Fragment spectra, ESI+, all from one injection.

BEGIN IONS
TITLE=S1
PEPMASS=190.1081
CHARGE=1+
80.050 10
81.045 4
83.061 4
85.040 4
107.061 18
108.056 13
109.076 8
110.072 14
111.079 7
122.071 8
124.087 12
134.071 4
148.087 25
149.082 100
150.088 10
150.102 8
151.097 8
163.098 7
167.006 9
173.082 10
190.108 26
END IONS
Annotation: Composition C9H12N5+; not identified further. Eluted at 462 s.
Assigned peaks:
- 190.108 C9H12N5+ (precursor)
- 173.082 C9H9N4+ loss of NH3
- 163.098 C8H11N4+ loss of HCN
- 151.097 C7H11N4+ loss of C2HN
- 150.102 C8H12N3+ loss of CN2
- 149.082 C7H9N4+ loss of C2H3N
- 148.087 C8H10N3+ loss of CH2N2
- 134.071 C7H8N3+ loss of C2H4N2
- 124.087 C6H10N3+ loss of C3H2N2
- 122.071 C6H8N3+ loss of C3H4N2
- 110.072 C5H8N3+ loss of C4H4N2
- 109.076 C6H9N2+ loss of C3H3N3
- 108.056 C5H6N3+ loss of C4H6N2
- 107.061 C6H7N2+ loss of C3H5N3
- 83.061 C4H7N2+
- 81.045 C4H5N2+
- 80.050 C5H6N+

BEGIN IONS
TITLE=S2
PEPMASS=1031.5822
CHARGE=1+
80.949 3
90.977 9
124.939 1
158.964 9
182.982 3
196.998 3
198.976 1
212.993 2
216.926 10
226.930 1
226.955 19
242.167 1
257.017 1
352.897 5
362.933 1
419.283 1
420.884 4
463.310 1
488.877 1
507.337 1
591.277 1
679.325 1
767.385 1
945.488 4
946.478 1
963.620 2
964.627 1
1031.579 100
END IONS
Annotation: Unknown. Eluted at 464 s.

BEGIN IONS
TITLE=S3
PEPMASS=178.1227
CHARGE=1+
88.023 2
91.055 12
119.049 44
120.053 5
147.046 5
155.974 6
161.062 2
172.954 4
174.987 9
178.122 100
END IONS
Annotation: Composition C11H16NO+; not identified further. Eluted at 518 s.
Assigned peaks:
- 178.122 C11H16NO+ (precursor)
- 119.049 C8H7O+ loss of C3H9N
- 91.055 C7H7+ loss of C4H9NO

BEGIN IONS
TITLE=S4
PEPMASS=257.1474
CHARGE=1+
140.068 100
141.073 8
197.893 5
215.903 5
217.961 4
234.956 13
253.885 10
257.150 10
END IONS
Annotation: No confident match or formula. Eluted at 523 s.

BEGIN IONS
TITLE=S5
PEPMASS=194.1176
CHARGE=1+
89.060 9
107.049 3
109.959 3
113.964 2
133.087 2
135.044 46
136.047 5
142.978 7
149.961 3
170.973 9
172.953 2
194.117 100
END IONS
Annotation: Composition C11H16NO2+; not identified further. Eluted at 537 s.
Assigned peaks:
- 194.117 C11H16NO2+ (precursor)
- 135.044 C8H7O2+ loss of C3H9N
- 107.049 C7H7O+ loss of C4H9NO

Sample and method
Source given for the study: drinking fountain
Instrument: Q Exactive
Preparation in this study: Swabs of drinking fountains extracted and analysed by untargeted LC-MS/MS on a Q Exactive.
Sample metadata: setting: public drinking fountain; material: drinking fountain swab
Dataset: Wide MS Course Human Habitat Group 5
Tags: Metabolomics, Meta-metabolimcs
Repository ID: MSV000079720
